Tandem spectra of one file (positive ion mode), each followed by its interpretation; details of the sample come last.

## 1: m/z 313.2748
• 43.0533[18%] [C3H7+]
• 57.0328[31%] [C3H5O+]
• 57.0693[100%] [C4H9+]
• 71.0854[47%] [C5H11+]
• 81.0699[11%] [C6H9+]
• 85.1009[30%] [C6H13+]
• 95.0845[21%] [C7H11+]
• 109.1011[16%] [C8H13+]
• 123.1152[13%] [C9H15+]
• 313.2746[17%] [C19H37O3+ (precursor)]
Best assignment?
The ion is C19H37O3+. Class: Glycerolipids. Retention time: 522 s.

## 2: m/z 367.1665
• 136.0739[3%]
• 160.0760[6%] [C10H10NO+]
• 182.0810[10%] [C9H12NO3+]
• 214.1221[4%] [C14H16NO+]
• 226.1219[10%] [C15H16NO+]
• 266.1158[4%] [C17H16NO2+]
• 307.1443[6%] [C19H19N2O2+]
• 325.1535[6%] [C19H21N2O3+]
• 349.1545[17%] [C21H21N2O3+]
• 367.1644[100%] [C21H23N2O4+ (precursor)]
Which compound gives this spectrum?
C21H23N2O4+; most likely C21H22N2O4 as [M+H]+. No structure assigned. Retention time: 517 s.
Structure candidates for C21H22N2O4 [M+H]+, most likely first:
- Speradine a, CC(=O)C1=C(O)C2C3C4C(=O)N(C)c5cccc(c54)CC3C(C)(C)N2C1=O 0.30
- other 0.70

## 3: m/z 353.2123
• 53.0383[16%] [C4H5+]
• 79.0540[17%] [C6H7+]
• 83.0487[100%] [C5H7O+]
• 91.0531[30%] [C7H7+]
• 105.0690[17%] [C8H9+]
• 119.0849[15%] [C9H11+]
• 128.0609[20%] [C10H8+•]
• 129.0698[17%] [C10H9+]
• 139.0387[13%]
• 145.1005[17%] [C11H13+]
Which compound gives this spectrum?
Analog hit: Drospirenone | CC12CCC(=O)C=C1C1CC1C1C2CCC2(C)C1C1CC1C21CCC(=O)O1 | [M+H]+ | delta -14.0157 | -CH2. 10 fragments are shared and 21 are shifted. Likely C23H28O3, observed as [M+H]+. The scaffold is a hypothesis. Retention time: 554 s.

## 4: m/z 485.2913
• 91.0533[2%] [C7H7+]
• 111.0798[2%] [C7H11O+]
• 133.1010[100%] [C10H13+]
• 147.0802[3%] [C10H11O+]
• 149.0954[9%] [C10H13O+]
• 153.0909[3%] [C9H13O2+]
• 171.1008[10%]
• 189.1123[12%]
• 337.2004[3%]
• 485.2892[22%] [C29H41O6+ (precursor)]
What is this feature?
C29H40O6, [M+H]+: CCCc1ccc(C2OC(C(O)CO)C3OC(c4ccc(CCC)cc4)OC(CCC)C3O2)cc1 or an isomer (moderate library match). Compound class: Benzene and substituted derivatives. Retention time: 531 s.

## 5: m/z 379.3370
• 57.0692[26%] [C4H9+]
• 69.0693[100%] [C5H9+]
• 81.0697[7%] [C6H9+]
• 83.0849[29%] [C6H11+]
• 95.0853[6%] [C7H11+]
• 143.0842[6%] [C11H11+]
• 145.1005[10%] [C11H13+]
• 149.1323[5%] [C11H17+]
• 157.1006[5%] [C12H13+]
• 159.1161[21%] [C12H15+]
Which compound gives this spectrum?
The ion is C28H43+. Class: Steroids and steroid derivatives. Retention time: 524 s.
Structure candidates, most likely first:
- Ergosterol, CC(C)C(C)C=CC(C)C1CCC2C3=CC=C4CC(O)CCC4(C)C3CCC21C as [M+H-H2O]+ 0.26
- CC(C)C(C)C=CC(C)C1CCC2C3C(O)C=C4CC(O)CCC4(C)C3CCC12C as [M+H-2H2O]+ 0.08
- CC1=C(C=CC2=CCCC3(C)C2CCC3C(C)C=CC(C)C(C)C)CC(O)CC1 as [M+H-H2O]+ 0.04
- ergosta-7,22-diene-3beta,6beta-diol, CC(C)C(C)C=CC(C)C1CCC2C3=CC(O)C4CC(O)CCC4(C)C3CCC21C as [M+H-2H2O]+ 0.03
- other 0.59

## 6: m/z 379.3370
• 57.0693[49%] [C4H9+]
• 69.0693[95%] [C5H9+]
• 83.0851[24%] [C6H11+]
• 125.1319[63%] [C9H17+]
• 145.1006[40%] [C11H13+]
• 159.1162[24%] [C12H15+]
• 201.1648[14%]
• 253.1952[29%] [C19H25+]
• 309.2569[23%] [C23H33+]
• 379.3351[100%] [C28H43+ (precursor)]
Which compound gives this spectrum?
The ion is C28H43+. Class: Steroids and steroid derivatives. Retention time: 527 s.
Structure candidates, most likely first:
- Ergosterol, CC(C)C(C)C=CC(C)C1CCC2C3=CC=C4CC(O)CCC4(C)C3CCC21C as [M+H-H2O]+ 0.26
- CC(C)C(C)C=CC(C)C1CCC2C3C(O)C=C4CC(O)CCC4(C)C3CCC12C as [M+H-2H2O]+ 0.08
- CC1=C(C=CC2=CCCC3(C)C2CCC3C(C)C=CC(C)C(C)C)CC(O)CC1 as [M+H-H2O]+ 0.04
- ergosta-7,22-diene-3beta,6beta-diol, CC(C)C(C)C=CC(C)C1CCC2C3=CC(O)C4CC(O)CCC4(C)C3CCC21C as [M+H-2H2O]+ 0.03
- other 0.59

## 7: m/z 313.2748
• 41.0381[22%] [C3H5+]
• 43.0535[95%] [C3H7+]
• 55.0534[12%] [C4H7+]
• 57.0328[22%] [C3H5O+]
• 57.0693[100%] [C4H9+]
• 67.0542[14%] [C5H7+]
• 69.0692[11%] [C5H9+]
• 71.0853[33%] [C5H11+]
• 83.0856[12%] [C6H11+]
• 95.0851[13%] [C7H11+]
Annotation?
The ion is C19H37O3+. Retention time: 522 s.

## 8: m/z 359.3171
• 57.0693[16%] [C4H9+]
• 71.0854[9%] [C5H11+]
• 83.0846[9%] [C6H11+]
• 85.1005[9%] [C6H13+]
• 95.0848[14%] [C7H11+]
• 97.1006[9%] [C7H13+]
• 109.1003[8%] [C8H13+]
• 267.2684[29%] [C18H35O+]
• 285.2772[9%] [C18H37O2+]
• 341.3044[100%] [C21H41O3+]
Annotation?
Level 3: C21H42O4 | [M+H]+ | MG 18:0 or isomer. Branching and the place of the chain on the backbone are not determined. (monoacylglycerol). Retention time: 555 s.

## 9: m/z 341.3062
• 43.0538[44%] [C3H7+]
• 55.0532[2%]
• 57.0324[41%] [C3H5O+]
• 57.0695[100%] [C4H9+]
• 67.0532[33%] [C5H7+]
• 71.0848[40%] [C5H11+]
• 95.0836[11%]
• 154.9642[3%]
• 160.0759[8%]
Annotation?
The ion is C21H41O3+. Retention time: 551 s.

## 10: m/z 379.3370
• 57.0692[36%] [C4H9+]
• 69.0692[100%] [C5H9+]
• 81.0700[12%] [C6H9+]
• 83.0852[46%] [C6H11+]
• 125.1315[12%] [C9H17+]
• 145.0999[18%] [C11H13+]
• 159.1157[12%] [C12H15+]
• 161.1316[12%] [C12H17+]
• 173.1312[11%] [C13H17+]
• 199.1479[21%] [C15H19+]
What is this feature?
The ion is C28H43+. Class: Steroids and steroid derivatives. Retention time: 552 s.
Structure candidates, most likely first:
- Ergosterol, CC(C)C(C)C=CC(C)C1CCC2C3=CC=C4CC(O)CCC4(C)C3CCC21C as [M+H-H2O]+ 0.26
- CC(C)C(C)C=CC(C)C1CCC2C3C(O)C=C4CC(O)CCC4(C)C3CCC12C as [M+H-2H2O]+ 0.08
- CC1=C(C=CC2=CCCC3(C)C2CCC3C(C)C=CC(C)C(C)C)CC(O)CC1 as [M+H-H2O]+ 0.04
- ergosta-7,22-diene-3beta,6beta-diol, CC(C)C(C)C=CC(C)C1CCC2C3=CC(O)C4CC(O)CCC4(C)C3CCC21C as [M+H-2H2O]+ 0.03
- other 0.59

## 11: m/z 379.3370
• 57.0692[27%] [C4H9+]
• 69.0692[100%] [C5H9+]
• 81.0698[5%] [C6H9+]
• 83.0853[20%] [C6H11+]
• 95.0844[8%] [C7H11+]
• 109.1003[5%] [C8H13+]
• 125.1314[6%] [C9H17+]
• 145.1006[13%] [C11H13+]
• 159.1163[17%] [C12H15+]
• 253.1947[8%] [C19H25+]
Annotation?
The ion is C28H43+. Class: Steroids and steroid derivatives. Retention time: 520 s.
Structure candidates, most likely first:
- Ergosterol, CC(C)C(C)C=CC(C)C1CCC2C3=CC=C4CC(O)CCC4(C)C3CCC21C as [M+H-H2O]+ 0.26
- CC(C)C(C)C=CC(C)C1CCC2C3C(O)C=C4CC(O)CCC4(C)C3CCC12C as [M+H-2H2O]+ 0.08
- CC1=C(C=CC2=CCCC3(C)C2CCC3C(C)C=CC(C)C(C)C)CC(O)CC1 as [M+H-H2O]+ 0.04
- ergosta-7,22-diene-3beta,6beta-diol, CC(C)C(C)C=CC(C)C1CCC2C3=CC(O)C4CC(O)CCC4(C)C3CCC21C as [M+H-2H2O]+ 0.03
- other 0.59

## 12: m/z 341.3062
• 41.0379[15%] [C3H5+]
• 43.0535[100%] [C3H7+]
• 55.0535[20%] [C4H7+]
• 57.0328[33%] [C3H5O+]
• 57.0694[98%] [C4H9+]
• 67.0539[8%] [C5H7+]
• 69.0693[10%] [C5H9+]
• 71.0852[17%] [C5H11+]
• 81.0696[10%] [C6H9+]
• 95.0853[9%] [C7H11+]
What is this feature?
The ion is C21H41O3+. Retention time: 555 s.

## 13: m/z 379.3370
• 57.0692[37%] [C4H9+]
• 69.0692[61%] [C5H9+]
• 83.0852[35%] [C6H11+]
• 125.1319[51%] [C9H17+]
• 145.1010[12%] [C11H13+]
• 159.1161[24%] [C12H15+]
• 253.1947[23%] [C19H25+]
• 295.2413[9%] [C22H31+]
• 309.2588[13%] [C23H33+]
• 379.3360[100%] [C28H43+ (precursor)]
Annotation?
The ion is C28H43+. Class: Steroids and steroid derivatives. Retention time: 532 s.
Structure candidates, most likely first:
- Ergosterol, CC(C)C(C)C=CC(C)C1CCC2C3=CC=C4CC(O)CCC4(C)C3CCC21C as [M+H-H2O]+ 0.26
- CC(C)C(C)C=CC(C)C1CCC2C3C(O)C=C4CC(O)CCC4(C)C3CCC12C as [M+H-2H2O]+ 0.08
- CC1=C(C=CC2=CCCC3(C)C2CCC3C(C)C=CC(C)C(C)C)CC(O)CC1 as [M+H-H2O]+ 0.04
- ergosta-7,22-diene-3beta,6beta-diol, CC(C)C(C)C=CC(C)C1CCC2C3=CC(O)C4CC(O)CCC4(C)C3CCC21C as [M+H-2H2O]+ 0.03
- other 0.59

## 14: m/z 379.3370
• 57.0693[27%] [C4H9+]
• 69.0691[100%] [C5H9+]
• 81.0696[9%] [C6H9+]
• 83.0847[25%] [C6H11+]
• 107.0860[7%] [C8H11+]
• 125.1317[13%] [C9H17+]
• 159.1163[9%] [C12H15+]
• 185.1323[6%] [C14H17+]
• 199.1474[7%] [C15H19+]
• 253.1960[7%]
Which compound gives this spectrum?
The ion is C28H43+. Class: Steroids and steroid derivatives. Retention time: 546 s.
Structure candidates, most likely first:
- Ergosterol, CC(C)C(C)C=CC(C)C1CCC2C3=CC=C4CC(O)CCC4(C)C3CCC21C as [M+H-H2O]+ 0.26
- CC(C)C(C)C=CC(C)C1CCC2C3C(O)C=C4CC(O)CCC4(C)C3CCC12C as [M+H-2H2O]+ 0.08
- CC1=C(C=CC2=CCCC3(C)C2CCC3C(C)C=CC(C)C(C)C)CC(O)CC1 as [M+H-H2O]+ 0.04
- ergosta-7,22-diene-3beta,6beta-diol, CC(C)C(C)C=CC(C)C1CCC2C3=CC(O)C4CC(O)CCC4(C)C3CCC21C as [M+H-2H2O]+ 0.03
- other 0.59

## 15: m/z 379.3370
• 57.0694[26%] [C4H9+]
• 69.0693[100%] [C5H9+]
• 83.0855[23%] [C6H11+]
• 93.0692[6%] [C7H9+]
• 95.0846[12%] [C7H11+]
• 107.0852[7%] [C8H11+]
• 123.1161[7%] [C9H15+]
• 125.1317[13%] [C9H17+]
• 159.1162[15%] [C12H15+]
• 379.3378[7%] [C28H43+ (precursor)]
Which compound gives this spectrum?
The ion is C28H43+. Class: Steroids and steroid derivatives. Retention time: 541 s.
Structure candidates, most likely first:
- Ergosterol, CC(C)C(C)C=CC(C)C1CCC2C3=CC=C4CC(O)CCC4(C)C3CCC21C as [M+H-H2O]+ 0.26
- CC(C)C(C)C=CC(C)C1CCC2C3C(O)C=C4CC(O)CCC4(C)C3CCC12C as [M+H-2H2O]+ 0.08
- CC1=C(C=CC2=CCCC3(C)C2CCC3C(C)C=CC(C)C(C)C)CC(O)CC1 as [M+H-H2O]+ 0.04
- ergosta-7,22-diene-3beta,6beta-diol, CC(C)C(C)C=CC(C)C1CCC2C3=CC(O)C4CC(O)CCC4(C)C3CCC21C as [M+H-2H2O]+ 0.03
- other 0.59

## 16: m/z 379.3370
• 57.0691[42%] [C4H9+]
• 69.0692[84%] [C5H9+]
• 81.0698[18%] [C6H9+]
• 83.0854[28%] [C6H11+]
• 125.1315[32%] [C9H17+]
• 133.1002[17%] [C10H13+]
• 145.1010[27%] [C11H13+]
• 159.1159[34%] [C12H15+]
• 253.1940[25%] [C19H25+]
• 379.3359[100%] [C28H43+ (precursor)]
Annotation?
The ion is C28H43+. Class: Steroids and steroid derivatives. Retention time: 549 s.
Structure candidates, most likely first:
- Ergosterol, CC(C)C(C)C=CC(C)C1CCC2C3=CC=C4CC(O)CCC4(C)C3CCC21C as [M+H-H2O]+ 0.26
- CC(C)C(C)C=CC(C)C1CCC2C3C(O)C=C4CC(O)CCC4(C)C3CCC12C as [M+H-2H2O]+ 0.08
- CC1=C(C=CC2=CCCC3(C)C2CCC3C(C)C=CC(C)C(C)C)CC(O)CC1 as [M+H-H2O]+ 0.04
- ergosta-7,22-diene-3beta,6beta-diol, CC(C)C(C)C=CC(C)C1CCC2C3=CC(O)C4CC(O)CCC4(C)C3CCC21C as [M+H-2H2O]+ 0.03
- other 0.59

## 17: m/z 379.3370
• 57.0693[34%] [C4H9+]
• 69.0693[67%] [C5H9+]
• 83.0852[31%] [C6H11+]
• 125.1321[52%] [C9H17+]
• 145.1004[22%] [C11H13+]
• 159.1165[14%] [C12H15+]
• 253.1946[22%] [C19H25+]
• 295.2427[13%] [C22H31+]
• 309.2577[15%] [C23H33+]
• 379.3357[100%] [C28H43+ (precursor)]
Identity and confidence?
The ion is C28H43+. Class: Steroids and steroid derivatives. Retention time: 518 s.
Structure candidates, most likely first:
- Ergosterol, CC(C)C(C)C=CC(C)C1CCC2C3=CC=C4CC(O)CCC4(C)C3CCC21C as [M+H-H2O]+ 0.26
- CC(C)C(C)C=CC(C)C1CCC2C3C(O)C=C4CC(O)CCC4(C)C3CCC12C as [M+H-2H2O]+ 0.08
- CC1=C(C=CC2=CCCC3(C)C2CCC3C(C)C=CC(C)C(C)C)CC(O)CC1 as [M+H-H2O]+ 0.04
- ergosta-7,22-diene-3beta,6beta-diol, CC(C)C(C)C=CC(C)C1CCC2C3=CC(O)C4CC(O)CCC4(C)C3CCC21C as [M+H-2H2O]+ 0.03
- other 0.59

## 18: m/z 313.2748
• 41.0385[48%] [C3H5+]
• 43.0531[100%] [C3H7+]
• 55.0534[6%] [C4H7+]
• 57.0324[18%] [C3H5O+]
• 57.0695[78%] [C4H9+]
• 59.0492[33%] [C3H7O+]
• 83.0858[12%] [C6H11+]
• 91.0561[4%]
• 95.0840[14%] [C7H11+]
• 141.0694[19%]
Identity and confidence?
The ion is C19H37O3+. Retention time: 527 s.

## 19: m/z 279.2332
• 41.0379[14%]
• 43.0173[5%]
• 55.0538[48%] [C4H7+]
• 67.0537[100%] [C5H7+]
• 79.0541[28%] [C6H7+]
• 81.0696[47%] [C6H9+]
• 91.0535[6%]
• 93.0690[8%] [C7H9+]
• 95.0849[37%] [C7H11+]
• 109.1003[5%] [C8H13+]
What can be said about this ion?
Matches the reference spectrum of FA 18:3: C18H30O2, ion [M+H]+. The chain is known only by its carbons and double bonds. (fatty acid). Retention time: 513 s.

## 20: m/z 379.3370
• 57.0692[28%] [C4H9+]
• 69.0692[100%] [C5H9+]
• 83.0851[25%] [C6H11+]
• 107.0847[5%] [C8H11+]
• 125.1318[7%] [C9H17+]
• 145.1009[13%] [C11H13+]
• 149.1324[6%] [C11H17+]
• 159.1161[15%] [C12H15+]
• 199.1481[8%] [C15H19+]
• 379.3352[6%] [C28H43+ (precursor)]
Best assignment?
The ion is C28H43+. Class: Steroids and steroid derivatives. Retention time: 532 s.
Structure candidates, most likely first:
- Ergosterol, CC(C)C(C)C=CC(C)C1CCC2C3=CC=C4CC(O)CCC4(C)C3CCC21C as [M+H-H2O]+ 0.26
- CC(C)C(C)C=CC(C)C1CCC2C3C(O)C=C4CC(O)CCC4(C)C3CCC12C as [M+H-2H2O]+ 0.08
- CC1=C(C=CC2=CCCC3(C)C2CCC3C(C)C=CC(C)C(C)C)CC(O)CC1 as [M+H-H2O]+ 0.04
- ergosta-7,22-diene-3beta,6beta-diol, CC(C)C(C)C=CC(C)C1CCC2C3=CC(O)C4CC(O)CCC4(C)C3CCC21C as [M+H-2H2O]+ 0.03
- other 0.59

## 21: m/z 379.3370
• 55.0535[8%] [C4H7+]
• 57.0695[20%] [C4H9+]
• 69.0693[100%] [C5H9+]
• 81.0699[10%] [C6H9+]
• 83.0854[26%] [C6H11+]
• 123.1171[10%] [C9H15+]
• 145.1006[9%] [C11H13+]
• 147.1163[6%] [C11H15+]
• 159.1165[9%] [C12H15+]
• 379.3353[7%] [C28H43+ (precursor)]
What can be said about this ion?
The ion is C28H43+. Class: Steroids and steroid derivatives. Retention time: 527 s.
Structure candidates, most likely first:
- Ergosterol, CC(C)C(C)C=CC(C)C1CCC2C3=CC=C4CC(O)CCC4(C)C3CCC21C as [M+H-H2O]+ 0.26
- CC(C)C(C)C=CC(C)C1CCC2C3C(O)C=C4CC(O)CCC4(C)C3CCC12C as [M+H-2H2O]+ 0.08
- CC1=C(C=CC2=CCCC3(C)C2CCC3C(C)C=CC(C)C(C)C)CC(O)CC1 as [M+H-H2O]+ 0.04
- ergosta-7,22-diene-3beta,6beta-diol, CC(C)C(C)C=CC(C)C1CCC2C3=CC(O)C4CC(O)CCC4(C)C3CCC21C as [M+H-2H2O]+ 0.03
- other 0.59

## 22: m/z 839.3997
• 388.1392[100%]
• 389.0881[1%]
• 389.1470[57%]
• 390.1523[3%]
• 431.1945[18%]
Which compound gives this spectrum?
Not annotated. Retention time: 515 s.

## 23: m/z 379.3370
• 41.0384[5%] [C3H5+]
• 57.0694[27%] [C4H9+]
• 69.0694[100%] [C5H9+]
• 81.0698[8%] [C6H9+]
• 83.0853[20%] [C6H11+]
• 95.0846[6%] [C7H11+]
• 125.1319[6%] [C9H17+]
• 145.1005[11%] [C11H13+]
• 147.1164[5%] [C11H15+]
• 159.1166[15%] [C12H15+]
Which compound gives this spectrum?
The ion is C28H43+. Class: Steroids and steroid derivatives. Retention time: 518 s.
Structure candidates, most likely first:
- Ergosterol, CC(C)C(C)C=CC(C)C1CCC2C3=CC=C4CC(O)CCC4(C)C3CCC21C as [M+H-H2O]+ 0.26
- CC(C)C(C)C=CC(C)C1CCC2C3C(O)C=C4CC(O)CCC4(C)C3CCC12C as [M+H-2H2O]+ 0.08
- CC1=C(C=CC2=CCCC3(C)C2CCC3C(C)C=CC(C)C(C)C)CC(O)CC1 as [M+H-H2O]+ 0.04
- ergosta-7,22-diene-3beta,6beta-diol, CC(C)C(C)C=CC(C)C1CCC2C3=CC(O)C4CC(O)CCC4(C)C3CCC21C as [M+H-2H2O]+ 0.03
- other 0.59

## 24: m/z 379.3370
• 41.0380[7%] [C3H5+]
• 57.0691[27%] [C4H9+]
• 69.0692[100%] [C5H9+]
• 83.0854[21%] [C6H11+]
• 105.0698[9%] [C8H9+]
• 123.1166[8%] [C9H15+]
• 145.1004[19%] [C11H13+]
• 159.1161[16%] [C12H15+]
• 185.1328[8%] [C14H17+]
• 379.3363[9%] [C28H43+ (precursor)]
Best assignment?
The ion is C28H43+. Class: Steroids and steroid derivatives. Retention time: 537 s.
Structure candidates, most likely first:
- Ergosterol, CC(C)C(C)C=CC(C)C1CCC2C3=CC=C4CC(O)CCC4(C)C3CCC21C as [M+H-H2O]+ 0.26
- CC(C)C(C)C=CC(C)C1CCC2C3C(O)C=C4CC(O)CCC4(C)C3CCC12C as [M+H-2H2O]+ 0.08
- CC1=C(C=CC2=CCCC3(C)C2CCC3C(C)C=CC(C)C(C)C)CC(O)CC1 as [M+H-H2O]+ 0.04
- ergosta-7,22-diene-3beta,6beta-diol, CC(C)C(C)C=CC(C)C1CCC2C3=CC(O)C4CC(O)CCC4(C)C3CCC21C as [M+H-2H2O]+ 0.03
- other 0.59

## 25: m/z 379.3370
• 57.0691[46%] [C4H9+]
• 69.0692[93%] [C5H9+]
• 83.0849[26%] [C6H11+]
• 125.1316[33%] [C9H17+]
• 133.0999[10%] [C10H13+]
• 145.1005[17%] [C11H13+]
• 147.1172[11%] [C11H15+]
• 159.1159[10%] [C12H15+]
• 253.1944[33%] [C19H25+]
• 379.3352[100%] [C28H43+ (precursor)]
Identity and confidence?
The ion is C28H43+. Class: Steroids and steroid derivatives. Retention time: 524 s.
Structure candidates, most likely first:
- Ergosterol, CC(C)C(C)C=CC(C)C1CCC2C3=CC=C4CC(O)CCC4(C)C3CCC21C as [M+H-H2O]+ 0.26
- CC(C)C(C)C=CC(C)C1CCC2C3C(O)C=C4CC(O)CCC4(C)C3CCC12C as [M+H-2H2O]+ 0.08
- CC1=C(C=CC2=CCCC3(C)C2CCC3C(C)C=CC(C)C(C)C)CC(O)CC1 as [M+H-H2O]+ 0.04
- ergosta-7,22-diene-3beta,6beta-diol, CC(C)C(C)C=CC(C)C1CCC2C3=CC(O)C4CC(O)CCC4(C)C3CCC21C as [M+H-2H2O]+ 0.03
- other 0.59

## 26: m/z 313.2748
• 41.0379[34%] [C3H5+]
• 43.0534[100%] [C3H7+]
• 55.0538[16%] [C4H7+]
• 57.0329[51%] [C3H5O+]
• 57.0693[99%] [C4H9+]
• 67.0533[17%] [C5H7+]
• 69.0692[12%] [C5H9+]
• 71.0854[24%] [C5H11+]
• 81.0705[10%] [C6H9+]
• 95.0844[11%] [C7H11+]
Which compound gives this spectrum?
The ion is C19H37O3+. Retention time: 520 s.

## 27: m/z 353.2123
• 139.0387[83%] [C7H7O3+]
• 145.1001[14%] [C11H13+]
• 161.1321[14%] [C12H17+]
• 173.1328[31%] [C13H17+]
• 174.1409[19%] [C13H18+•]
• 179.0706[17%] [C10H11O3+]
• 199.1485[41%] [C15H19+]
• 231.1015[40%] [C14H15O3+]
• 259.1335[16%] [C16H19O3+]
• 353.2111[100%] [C23H29O3+ (precursor)]
What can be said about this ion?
The ion is C23H29O3+. Retention time: 556 s.

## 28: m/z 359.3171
• 69.0690[11%] [C5H9+]
• 71.0853[26%] [C5H11+]
• 81.0695[10%] [C6H9+]
• 83.0854[11%] [C6H11+]
• 95.0849[11%] [C7H11+]
• 97.1002[19%] [C7H13+]
• 109.1004[23%] [C8H13+]
• 267.2672[28%] [C18H35O+]
• 285.2775[17%] [C18H37O2+]
• 341.3046[100%] [C21H41O3+]
Which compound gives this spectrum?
[M+H]+ of C21H42O4. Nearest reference: MG 18:0; the fit is partial. The spectrum gives chain length, not branching or attachment site. Belongs to monoacylglycerol. Retention time: 549 s.

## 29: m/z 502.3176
• 69.0691[5%]
• 85.0641[8%] [C5H9O+]
• 111.0796[12%]
• 127.0742[5%]
• 129.0906[6%]
• 133.1008[100%] [C10H13+]
• 149.0955[24%] [C10H13O+]
• 153.0907[8%] [C9H13O2+]
• 171.1009[22%] [C9H15O3+]
• 189.1121[18%] [C9H17O4+]
Which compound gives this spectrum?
[M+NH4]+ of C29H40O6; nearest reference CCCc1ccc(C2OC(C(O)CO)C3OC(c4ccc(CCC)cc4)OC(CCC)C3O2)cc1, or a close isomer. Class: Benzene and substituted derivatives. Retention time: 535 s.

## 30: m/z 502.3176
• 133.1007[92%] [C10H13+]
• 147.0806[8%] [C10H11O+]
• 149.0955[14%] [C10H13O+]
• 153.0909[3%] [C9H13O2+]
• 171.1009[15%] [C9H15O3+]
• 189.1128[34%] [C9H17O4+]
• 337.2011[23%]
• 351.1797[3%]
• 467.2792[4%]
• 485.2899[100%] [C29H41O6+]
Best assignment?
Level 3: C29H40O6 | [M+NH4]+ | CCCc1ccc(C2OC(C(O)CO)C3OC(c4ccc(CCC)cc4)OC(CCC)C3O2)cc1 or isomer. Compound class: Benzene and substituted derivatives. Retention time: 535 s.

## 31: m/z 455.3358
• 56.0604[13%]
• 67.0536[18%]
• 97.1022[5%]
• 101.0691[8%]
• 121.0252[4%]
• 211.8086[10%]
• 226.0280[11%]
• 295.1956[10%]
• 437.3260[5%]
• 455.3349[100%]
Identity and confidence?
Unknown. Retention time: 534 s.

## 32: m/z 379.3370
• 57.0693[26%] [C4H9+]
• 69.0692[100%] [C5H9+]
• 83.0849[23%] [C6H11+]
• 95.0845[6%] [C7H11+]
• 125.1318[9%] [C9H17+]
• 131.0850[6%] [C10H11+]
• 145.1006[10%] [C11H13+]
• 159.1165[12%] [C12H15+]
• 253.1951[6%] [C19H25+]
• 379.3343[7%] [C28H43+ (precursor)]
Annotation?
The ion is C28H43+. Class: Steroids and steroid derivatives. Retention time: 516 s.
Structure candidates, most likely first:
- Ergosterol, CC(C)C(C)C=CC(C)C1CCC2C3=CC=C4CC(O)CCC4(C)C3CCC21C as [M+H-H2O]+ 0.26
- CC(C)C(C)C=CC(C)C1CCC2C3C(O)C=C4CC(O)CCC4(C)C3CCC12C as [M+H-2H2O]+ 0.08
- CC1=C(C=CC2=CCCC3(C)C2CCC3C(C)C=CC(C)C(C)C)CC(O)CC1 as [M+H-H2O]+ 0.04
- ergosta-7,22-diene-3beta,6beta-diol, CC(C)C(C)C=CC(C)C1CCC2C3=CC(O)C4CC(O)CCC4(C)C3CCC21C as [M+H-2H2O]+ 0.03
- other 0.59

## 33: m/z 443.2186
• 98.0594[8%] [C5H8NO+]
• 140.0704[6%] [C7H10NO2+]
• 182.0807[53%] [C9H12NO3+]
• 184.0762[5%] [C12H10NO+]
• 196.1126[7%] [C14H14N+]
• 313.2742[7%]
• 365.1504[39%] [C21H21N2O4+]
• 383.1598[100%] [C21H23N2O5+]
• 425.2049[63%] [C24H29N2O5+]
• 443.2182[41%] [C24H31N2O6+ (precursor)]
Identity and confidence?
The ion is C24H31N2O6+. Retention time: 517 s.

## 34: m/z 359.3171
• 43.0535[17%]
• 57.0692[100%] [C4H9+]
• 69.0692[14%] [C5H9+]
• 71.0852[80%] [C5H11+]
• 85.1007[27%] [C6H13+]
• 95.0849[52%] [C7H11+]
• 97.1003[23%] [C7H13+]
• 123.1166[17%] [C9H15+]
• 267.2699[14%]
• 341.3046[26%] [C21H41O3+]
Identity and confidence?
[M+H]+ of MG 18:0, C21H42O4; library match, given at the level the spectrum supports. Class: monoacylglycerol. Retention time: 550 s.

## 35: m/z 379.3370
• 57.0693[46%] [C4H9+]
• 69.0693[100%] [C5H9+]
• 83.0853[22%] [C6H11+]
• 107.0843[9%] [C8H11+]
• 109.1001[10%] [C8H13+]
• 125.1318[8%] [C9H17+]
• 145.1012[17%] [C11H13+]
• 159.1170[12%] [C12H15+]
• 173.1319[10%] [C13H17+]
• 253.1955[7%] [C19H25+]
Which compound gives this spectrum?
The ion is C28H43+. Class: Steroids and steroid derivatives. Retention time: 525 s.
Structure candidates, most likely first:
- Ergosterol, CC(C)C(C)C=CC(C)C1CCC2C3=CC=C4CC(O)CCC4(C)C3CCC21C as [M+H-H2O]+ 0.26
- CC(C)C(C)C=CC(C)C1CCC2C3C(O)C=C4CC(O)CCC4(C)C3CCC12C as [M+H-2H2O]+ 0.08
- CC1=C(C=CC2=CCCC3(C)C2CCC3C(C)C=CC(C)C(C)C)CC(O)CC1 as [M+H-H2O]+ 0.04
- ergosta-7,22-diene-3beta,6beta-diol, CC(C)C(C)C=CC(C)C1CCC2C3=CC(O)C4CC(O)CCC4(C)C3CCC21C as [M+H-2H2O]+ 0.03
- other 0.59

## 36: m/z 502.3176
• 85.0639[8%] [C5H9O+]
• 91.0533[4%] [C7H7+]
• 111.0797[10%]
• 125.0962[4%]
• 127.0753[5%]
• 133.1006[100%] [C10H13+]
• 149.0955[31%] [C10H13O+]
• 153.0905[8%] [C9H13O2+]
• 171.1010[28%] [C9H15O3+]
• 189.1123[20%] [C9H17O4+]
Which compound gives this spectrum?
[M+NH4]+ of C29H40O6; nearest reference C1(c2ccc(CCC)cc2)OC(CCC)C2OC(c3ccc(CCC)cc3)OC(C(O)CO)C2O1, or a close isomer. Class: Benzene and substituted derivatives. Retention time: 532 s.

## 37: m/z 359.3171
• 57.0693[100%] [C4H9+]
• 69.0692[17%] [C5H9+]
• 71.0854[51%] [C5H11+]
• 81.0698[27%] [C6H9+]
• 83.0852[20%] [C6H11+]
• 85.1009[34%] [C6H13+]
• 95.0846[48%] [C7H11+]
• 97.1002[30%] [C7H13+]
• 109.1001[33%] [C8H13+]
• 341.3046[22%] [C21H41O3+]
What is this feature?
Lipid MG 18:0 (C21H42O4, [M+H]+), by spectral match. Compound class: monoacylglycerol. Retention time: 555 s.

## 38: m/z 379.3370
• 57.0693[35%] [C4H9+]
• 69.0693[100%] [C5H9+]
• 81.0698[6%] [C6H9+]
• 83.0853[22%] [C6H11+]
• 95.0846[9%] [C7H11+]
• 109.1009[6%] [C8H13+]
• 125.1318[8%] [C9H17+]
• 145.1007[10%] [C11H13+]
• 159.1163[16%] [C12H15+]
• 253.1952[6%] [C19H25+]
Best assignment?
The ion is C28H43+. Class: Steroids and steroid derivatives. Retention time: 521 s.
Structure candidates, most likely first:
- Ergosterol, CC(C)C(C)C=CC(C)C1CCC2C3=CC=C4CC(O)CCC4(C)C3CCC21C as [M+H-H2O]+ 0.26
- CC(C)C(C)C=CC(C)C1CCC2C3C(O)C=C4CC(O)CCC4(C)C3CCC12C as [M+H-2H2O]+ 0.08
- CC1=C(C=CC2=CCCC3(C)C2CCC3C(C)C=CC(C)C(C)C)CC(O)CC1 as [M+H-H2O]+ 0.04
- ergosta-7,22-diene-3beta,6beta-diol, CC(C)C(C)C=CC(C)C1CCC2C3=CC(O)C4CC(O)CCC4(C)C3CCC21C as [M+H-2H2O]+ 0.03
- other 0.59

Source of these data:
Organisms in the study include: Aspergillus parvulus, Aspergillus christenseniae, Talaromyces islandicus, Penicillium cf. griseofulvum
Acquired on: 6545 Q-TOF LC/MS
Dataset: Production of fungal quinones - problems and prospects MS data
